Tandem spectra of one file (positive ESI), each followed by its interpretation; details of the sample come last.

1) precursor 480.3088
55.055: 22 <C4H7+>
57.034: 5 <C3H5O+>
57.071: 5
62.061: 29 <C2H8NO+>
62.944: 2
67.055: 13 <C5H7+>
69.071: 18 <C5H9+>
71.086: 2
79.055: 5 <C6H7+>
81.071: 13 <C6H9+>
83.086: 13 <C6H11+>
93.070: 6 <C7H9+>
95.069: 2
95.086: 12 <C7H11+>
97.102: 5 <C7H13+>
98.061: 4 <C5H8NO+>
98.985: 6 <H4O4P+>
105.071: 2
107.087: 4 <C8H11+>
109.101: 7 <C8H13+>
121.102: 6 <C9H13+>
123.117: 3
124.016: 2
135.117: 4
155.011: 7 <C3H8O5P+>
188.079: 3
216.064: 4 <C5H15NO6P+>
265.253: 6 <C18H33O+>
308.261: 4
308.295: 51 <C20H38NO+>
308.331: 2
339.289: 100 <C21H39O3+>
413.961: 2
419.254: 4
462.298: 5 <C23H45NO6P+>
480.312: 3 <C23H47NO7P+ (precursor)>
Interpretation: lysophosphatidylethanolamine; LPE 18:1; C23H46NO7P; [M+H]+. Collision energy 27.5.

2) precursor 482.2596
57.034: 11 <C3H5O+>
67.055: 3
69.034: 33 <C4H5O+>
69.071: 8 <C5H9+>
79.055: 24 <C6H7+>
81.034: 4
81.071: 4 <C6H9+>
85.029: 25 <C4H5O2+>
87.045: 26 <C4H7O2+>
91.055: 6 <C7H7+>
93.070: 35 <C7H9+>
95.050: 4
95.086: 4
97.029: 30 <C5H5O2+>
105.070: 5 <C8H9+>
107.086: 28 <C8H11+>
109.102: 3
115.039: 42 <C5H7O3+>
117.034: 7 <C8H5O+>
127.039: 5 <C6H7O3+>
133.050: 43 <C5H9O4+>
135.117: 100 <C10H15+>
145.029: 14 <C9H5O2+>
145.050: 6 <C6H9O4+>
149.059: 4
153.128: 7 <C10H17O+>
163.061: 4
177.055: 20 <C10H9O3+>
259.081: 6 <C11H15O7+>
267.160: 14
277.091: 3
285.170: 4
295.102: 11 <C11H19O9+>
297.169: 5
320.186: 6 <C18H26NO4+>
333.191: 4 <C16H29O7+>
Interpretation: C21H40NO11+; most likely C21H36O11 as [M+NH4]+. No structure assigned. Class: Prenol lipids. Collision energy 27.5.

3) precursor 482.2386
55.019: 2 <C3H3O+>
67.055: 2 <C5H7+>
69.034: 4 <C4H5O+>
70.066: 3 <C4H8N+>
71.050: 8 <C4H7O+>
83.013: 2 <C4H3O2+>
84.081: 2 <C5H10N+>
86.097: 3 <C5H12N+>
95.050: 3 <C6H7O+>
110.097: 2 <C7H12N+>
111.081: 8 <C7H11O+>
115.039: 2 <C5H7O3+>
120.081: 2 <C8H10N+>
122.097: 2 <C8H12N+>
123.081: 2 <C8H11O+>
125.060: 3 <C7H9O2+>
134.097: 9 <C9H12N+>
143.034: 2 <C6H7O4+>
150.091: 2 <C9H12NO+>
152.107: 2 <C9H14NO+>
155.071: 3 <C8H11O3+>
162.092: 2 <C10H12NO+>
162.128: 6 <C11H16N+>
163.136: 5 <C11H17N+•>
180.138: 3 <C11H18NO+>
182.118: 3 <C10H16NO2+>
190.123: 2 <C12H16NO+>
208.134: 2 <C12H18NO2+>
292.191: 2 <C17H26NO3+>
294.206: 2 <C17H28NO3+>
310.200: 3
338.196: 2 <C18H28NO5+>
432.202: 2 <C23H30NO7+>
450.213: 13 <C23H32NO8+>
464.228: 13 <C24H34NO8+>
482.239: 100 <C24H36NO9+ (precursor)>
Interpretation: The ion is best explained as C24H36NO9+. Collision energy 27.5.

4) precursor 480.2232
65.039: 2
69.034: 2
70.066: 2
75.045: 3
78.047: 3
85.029: 4 <C4H5O2+>
86.097: 4
91.055: 10 <C7H7+>
93.034: 9 <C6H5O+>
93.070: 4
95.050: 4
97.029: 3
103.055: 5 <C8H7+>
105.070: 2
106.042: 23 <C7H6O+•>
107.049: 3
119.049: 2
120.081: 3
121.029: 9 <C7H5O2+>
121.065: 24 <C8H9O+>
125.060: 8 <C7H9O2+>
127.039: 3
131.049: 2
134.036: 2
137.059: 4 <C8H9O2+>
139.075: 2
149.060: 37 <C9H9O2+>
151.075: 3
153.091: 10 <C9H13O2+>
167.070: 5 <C9H11O3+>
177.055: 20 <C10H9O3+>
181.086: 21 <C10H13O3+>
209.081: 100 <C11H13O4+>
210.086: 4
283.081: 6 <C13H15O7+>
480.220: 11 <C24H34NO9+ (precursor)>
Interpretation: C24H34NO9+; most likely C24H30O9 as [M+NH4]+. No structure assigned. Collision energy 27.5.

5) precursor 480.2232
65.039: 2
69.034: 2
70.066: 2
75.045: 3
78.047: 3
85.029: 4 <C4H5O2+>
86.097: 4
91.055: 10 <C7H7+>
93.034: 9 <C6H5O+>
93.070: 4
95.050: 4
97.029: 3
103.055: 5 <C8H7+>
105.070: 2
106.042: 23 <C7H6O+•>
107.049: 3
119.049: 2
120.081: 3
121.029: 9 <C7H5O2+>
121.065: 24 <C8H9O+>
125.060: 8 <C7H9O2+>
127.039: 3
131.049: 2
134.036: 2
137.059: 4 <C8H9O2+>
139.075: 2
149.060: 37 <C9H9O2+>
151.075: 3
153.091: 10 <C9H13O2+>
167.070: 5 <C9H11O3+>
177.055: 20 <C10H9O3+>
181.086: 21 <C10H13O3+>
209.081: 100 <C11H13O4+>
210.086: 4
283.081: 6 <C13H15O7+>
480.220: 11 <C24H34NO9+ (precursor)>
Interpretation: C24H34NO9+; most likely C24H30O9 as [M+NH4]+. No structure assigned. Collision energy 27.5.

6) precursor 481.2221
79.055: 11 <C6H7+>
91.055: 19 <C7H7+>
93.070: 6 <C7H9+>
95.050: 7 <C6H7O+>
103.055: 17 <C8H7+>
105.070: 30 <C8H9+>
106.042: 13 <C7H6O+•>
107.050: 7 <C7H7O+>
120.057: 4
121.065: 31 <C8H9O+>
123.044: 5 <C7H7O2+>
131.049: 14 <C9H7O+>
135.081: 100 <C9H11O+>
137.060: 5 <C8H9O2+>
148.052: 5
149.060: 35 <C9H9O2+>
153.091: 6 <C9H13O2+>
154.063: 5
159.045: 4 <C10H7O2+>
163.075: 5 <C10H11O2+>
165.091: 13 <C10H13O2+>
167.070: 80 <C9H11O3+>
177.055: 42 <C10H9O3+>
181.086: 16 <C10H13O3+>
182.094: 11 <C10H14O3+•>
191.070: 13 <C11H11O3+>
192.078: 7
209.081: 56 <C11H13O4+>
210.088: 14 <C11H14O4+•>
238.099: 6
239.107: 5 <C16H15O2+>
253.123: 5 <C17H17O2+>
271.133: 22 <C17H19O3+>
273.149: 12 <C17H21O3+>
440.202: 8
481.226: 9 <C28H33O7+ (precursor)>
Interpretation: Precursor ion composition C28H33O7+; no structure assigned. Collision energy 27.5.

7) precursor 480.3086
55.055: 13 <C4H7+>
57.034: 7 <C3H5O+>
57.071: 6 <C4H9+>
67.055: 9 <C5H7+>
69.071: 19 <C5H9+>
71.086: 3
79.055: 4 <C6H7+>
81.071: 10 <C6H9+>
83.086: 13 <C6H11+>
85.102: 1
91.055: 1
93.070: 6 <C7H9+>
95.086: 11 <C7H11+>
97.065: 1
97.102: 6 <C7H13+>
107.086: 3
109.102: 4 <C8H13+>
111.081: 1
111.117: 2
121.101: 5 <C9H13+>
123.117: 1
135.117: 4 <C10H15+>
149.133: 2
163.148: 1
265.253: 2
308.295: 4 <C20H38NO+>
339.289: 100 <C21H39O3+>
340.293: 5
Interpretation: [M+H]+ of LPE 18:1, C23H46NO7P (rule-based lipid annotation). The chain is known only by its carbons and double bonds. Collision energy 27.5.

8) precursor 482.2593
55.055: 7 <C4H7+>
57.034: 15 <C3H5O+>
59.050: 6 <C3H7O+>
67.055: 7 <C5H7+>
69.034: 67 <C4H5O+>
69.071: 7 <C5H9+>
70.066: 14
79.055: 16 <C6H7+>
81.034: 5 <C5H5O+>
81.071: 17 <C6H9+>
83.050: 7 <C5H7O+>
85.029: 54 <C4H5O2+>
87.045: 45 <C4H7O2+>
91.055: 23 <C7H7+>
93.070: 85 <C7H9+>
95.050: 11 <C6H7O+>
95.086: 24 <C7H11+>
97.029: 55 <C5H5O2+>
97.065: 7 <C6H9O+>
105.070: 11 <C8H9+>
107.086: 88 <C8H11+>
109.065: 6 <C7H9O+>
109.102: 10 <C8H13+>
115.039: 95 <C5H7O3+>
119.086: 8 <C9H11+>
121.102: 5 <C9H13+>
127.039: 10 <C6H7O3+>
133.050: 100 <C5H9O4+>
133.101: 5 <C10H13+>
135.117: 72 <C10H15+>
145.050: 10 <C6H9O4+>
153.128: 13 <C10H17O+>
177.128: 8 <C12H17O+>
259.081: 8 <C11H15O7+>
267.159: 7
295.103: 10 <C11H19O9+>
Interpretation: C21H40NO11+; most likely C21H36O11 as [M+NH4]+. No structure assigned. Class: Prenol lipids. Collision energy 27.5.

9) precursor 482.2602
57.034: 12 <C3H5O+>
59.050: 2 <C3H7O+>
67.055: 2 <C5H7+>
69.034: 35 <C4H5O+>
69.071: 3 <C5H9+>
70.066: 3
79.055: 2 <C6H7+>
81.034: 3
81.070: 5 <C6H9+>
85.029: 25 <C4H5O2+>
87.045: 25 <C4H7O2+>
91.055: 5
93.070: 37 <C7H9+>
95.086: 20 <C7H11+>
97.029: 26 <C5H5O2+>
99.044: 2
107.086: 66 <C8H11+>
108.089: 2
109.102: 3 <C8H13+>
115.039: 33 <C5H7O3+>
127.039: 3 <C6H7O3+>
133.050: 34 <C5H9O4+>
135.117: 94 <C10H15+>
145.050: 4 <C6H9O4+>
153.127: 84 <C10H17O+>
154.131: 2
163.061: 2 <C6H11O5+>
171.138: 100 <C10H19O2+>
172.141: 2
259.082: 3 <C11H15O7+>
267.160: 2
277.094: 2
295.103: 5 <C11H19O9+>
303.180: 2
333.191: 14
441.207: 8
Interpretation: Level 3: related to the [M+NH4]+ ion of a known compound, CC(O)C=CC1C(C)CC(OC2OC(COC3OCC(O)(CO)C3O)C(O)C(O)C2O)CC1(C)C, with -C3H6 (-42.0470 Da). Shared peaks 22, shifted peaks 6. So [M+NH4]+ of C21H36O11. The scaffold is a hypothesis. Collision energy 27.5.

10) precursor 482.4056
55.055: 2
57.071: 67 <C4H9+>
69.071: 8 <C5H9+>
71.086: 61 <C5H11+>
73.065: 4 <C4H9O+>
83.086: 4
85.102: 36 <C6H13+>
87.045: 3
89.060: 100
95.086: 1
97.102: 3
99.117: 5 <C7H15+>
107.071: 2
111.117: 3
113.133: 6 <C8H17+>
117.091: 1
121.101: 1
125.132: 2
127.111: 1
127.148: 3
133.086: 62
135.101: 1
177.112: 28
183.211: 1
195.123: 5 <C8H19O5+>
221.139: 4
239.149: 4
271.264: 5
283.175: 42 <C12H27O7+>
315.290: 3
377.323: 2
421.353: 2
438.419: 1
451.548: 1
465.379: 45 <C25H53O7+>
466.381: 3
Interpretation: C25H56NO7+; most likely C25H52O7 as [M+NH4]+. No structure assigned. Class: Organooxygen compounds. Collision energy 27.5.
Chance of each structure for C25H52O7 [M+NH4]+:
- CCCCCCCCCCCCCOCCOCCOCCOCCOCCOCCO: 0.30
- CC(C)CCCCCCCCCCOCCOCCOCCOCCOCCOCCO: 0.10
- something else: 0.60

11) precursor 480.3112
80.050: 1
81.058: 1
84.081: 6 <C5H10N+>
97.089: 1
108.081: 1
120.081: 1
122.096: 3
134.097: 3
136.112: 5 <C9H14N+>
137.120: 3
138.128: 2
150.128: 3
151.135: 1
178.159: 1
202.159: 2
258.185: 1
276.196: 100 <C17H26NO2+>
277.200: 3
480.318: 2
Interpretation: The ion is best explained as C30H42NO4+. Collision energy 27.5.

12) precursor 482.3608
55.055: 2
57.034: 1
57.071: 3 <C4H9+>
58.066: 1
60.082: 12 <C3H10N+>
69.071: 3
71.074: 5
71.086: 2 <C5H11+>
81.070: 1
83.086: 3
86.097: 25 <C5H12N+>
97.102: 1
98.985: 4
104.107: 100 <C5H14NO+>
125.000: 15 <C2H6O4P+>
184.073: 16 <C5H15NO4P+>
311.258: 10
482.361: 30 <C24H53NO6P+ (precursor)>
Interpretation: LPC O-16:0, C24H52NO6P, [M+H]+ (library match). Compound class: ether lysophosphatidylcholine. Collision energy 27.5.

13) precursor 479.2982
115.939: 1
265.785: 1
387.253: 2 <C24H35O4+>
393.225: 13 <C20H34NaO6+>
410.320: 1
438.221: 1
461.287: 32 <C25H42NaO6+>
462.292: 2
462.948: 1
479.298: 100 <C25H44NaO7+ (precursor)>
Interpretation: Best formula C25H44O7 as [M+Na]+; not identified further. Collision energy 27.5.

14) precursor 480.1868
53.040: 2
55.019: 3
55.055: 2
57.034: 2
68.998: 2
69.034: 7 <C4H5O+>
71.050: 2
73.029: 2
79.055: 3
81.034: 6 <C5H5O+>
81.071: 3
85.029: 18 <C4H5O2+>
87.008: 7 <C3H3O3+>
91.055: 7 <C7H7+>
97.029: 6 <C5H5O2+>
99.045: 4
103.055: 3
105.018: 8 <C3H5O4+>
105.070: 100 <C8H9+>
109.029: 5 <C6H5O2+>
109.065: 4 <C7H9O+>
123.044: 4
127.039: 14 <C6H7O3+>
137.060: 53 <C8H9O2+>
145.050: 10 <C6H9O4+>
159.029: 4 <C6H7O5+>
170.154: 2
189.038: 3
215.107: 94 <C14H15O2+>
216.110: 2
231.049: 3
239.107: 14 <C16H15O2+>
257.117: 13 <C16H17O3+>
281.117: 7 <C18H17O3+>
305.116: 4
323.128: 5 <C20H19O4+>
Interpretation: C23H30NO10+; most likely C23H26O10 as [M+NH4]+. No structure assigned. Class: Stilbenes. Collision energy 27.5.
Chance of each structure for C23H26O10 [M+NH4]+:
- O=C(O)CC(=O)OCC1OC(Oc2cc(O)cc(CCc3ccccc3)c2)C(O)C(O)C1O (in silico): 0.20
- something else: 0.80

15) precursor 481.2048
55.055: 1
67.055: 1
69.034: 1
69.071: 4 <C5H9+>
71.050: 1
81.034: 1
81.071: 3
83.086: 1
85.030: 1
91.055: 1
95.086: 1
105.071: 2
107.086: 1
109.102: 1
119.019: 1
119.086: 5 <C9H11+>
121.102: 2
123.117: 4 <C9H15+>
129.128: 1
133.101: 2
173.096: 1
175.148: 3 <C13H19+>
203.054: 1
227.053: 1
233.152: 2
245.064: 8 <C8H14NaO7+>
271.042: 1
287.037: 1
289.053: 27 <C9H14NaO9+>
377.191: 1
395.206: 3
419.204: 8 <C21H32NaO7+>
437.215: 14 <C21H34NaO8+>
463.194: 70 <C22H32NaO9+>
464.199: 2
481.205: 100 <C22H34NaO10+ (precursor)>
Interpretation: C22H34NaO10+; most likely C22H34O10 as [M+Na]+. No structure assigned. Collision energy 27.5.

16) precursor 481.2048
70.066: 1
85.029: 1
95.086: 1
107.086: 1
133.101: 1 <C10H13+>
135.117: 1
146.061: 1
233.151: 2 <C13H22NaO2+>
245.063: 1 <C8H14NaO7+>
261.147: 1
289.052: 1
395.203: 7 <C19H32NaO7+>
396.214: 1
437.215: 21 <C21H34NaO8+>
438.219: 1
440.204: 5 <C22H32O9+•>
481.205: 100 <C22H34NaO10+ (precursor)>
Interpretation: C22H34NaO10+; most likely C22H34O10 as [M+Na]+. No structure assigned. Collision energy 27.5.
Chance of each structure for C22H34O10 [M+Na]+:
- CC1=CC(=O)CC(C)(C)C1CCC(C)OC1OC(COC(=O)CC(=O)O)C(O)C(O)C1O: 0.29
- something else: 0.71

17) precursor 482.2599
55.055: 1 <C4H7+>
57.034: 8 <C3H5O+>
59.050: 3 <C3H7O+>
67.055: 3 <C5H7+>
69.034: 31 <C4H5O+>
69.071: 7 <C5H9+>
71.050: 2
79.055: 2 <C6H7+>
81.071: 4 <C6H9+>
83.086: 3 <C6H11+>
85.029: 20 <C4H5O2+>
87.045: 22 <C4H7O2+>
91.055: 2
93.070: 16 <C7H9+>
95.086: 11 <C7H11+>
97.029: 26 <C5H5O2+>
97.065: 28
105.070: 1
107.086: 25 <C8H11+>
109.101: 12 <C8H13+>
111.117: 1
115.039: 36 <C5H7O3+>
127.039: 3 <C6H7O3+>
133.050: 36 <C5H9O4+>
135.117: 40 <C10H15+>
145.049: 4 <C6H9O4+>
153.127: 100 <C10H17O+>
154.130: 2
169.049: 1
171.138: 97 <C10H19O2+>
172.140: 2
259.081: 3 <C11H15O7+>
277.092: 2 <C11H17O8+>
295.103: 3 <C11H19O9+>
333.191: 4
441.207: 5
Interpretation: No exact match. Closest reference: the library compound, CC(O)C=CC1C(C)CC(OC2OC(COC3OCC(O)(CO)C3O)C(O)C(O)C2O)CC1(C)C ([M+NH4]+ 524.3065), shifted by -42.0470 (-C3H6). 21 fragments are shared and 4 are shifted. Formula C21H36O11, [M+NH4]+. The formula is firmer than the structure. Collision energy 27.5.

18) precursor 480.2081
61.029: 1 <C2H5O2+>
69.034: 3 <C4H5O+>
81.034: 1 <C5H5O+>
85.029: 14 <C4H5O2+>
91.055: 2 <C7H7+>
93.071: 4 <C7H9+>
95.050: 1
97.029: 4 <C5H5O2+>
103.055: 4
109.029: 1 <C6H5O2+>
121.065: 100 <C8H9O+>
122.068: 1
127.039: 4 <C6H7O3+>
133.065: 1
139.075: 19 <C8H11O2+>
145.050: 6 <C6H9O4+>
163.060: 3 <C6H11O5+>
167.070: 1
187.075: 2
205.086: 2
229.086: 1
247.097: 1
Interpretation: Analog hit: jasminoside R | CC1=C(C(=O)OC2OC(COC3OC(CO)C(O)C(O)C3O)C(O)C(O)C2O)C(C)(C)CC=C1 | [M+NH4]+ | delta -28.0313 | -C2H4. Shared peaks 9, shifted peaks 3. Likely C20H30O12, observed as [M+NH4]+. The formula is firmer than the structure. Collision energy 27.5.

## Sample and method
Study organism: Stemona japonica
Acquired on: Q Exactive
Data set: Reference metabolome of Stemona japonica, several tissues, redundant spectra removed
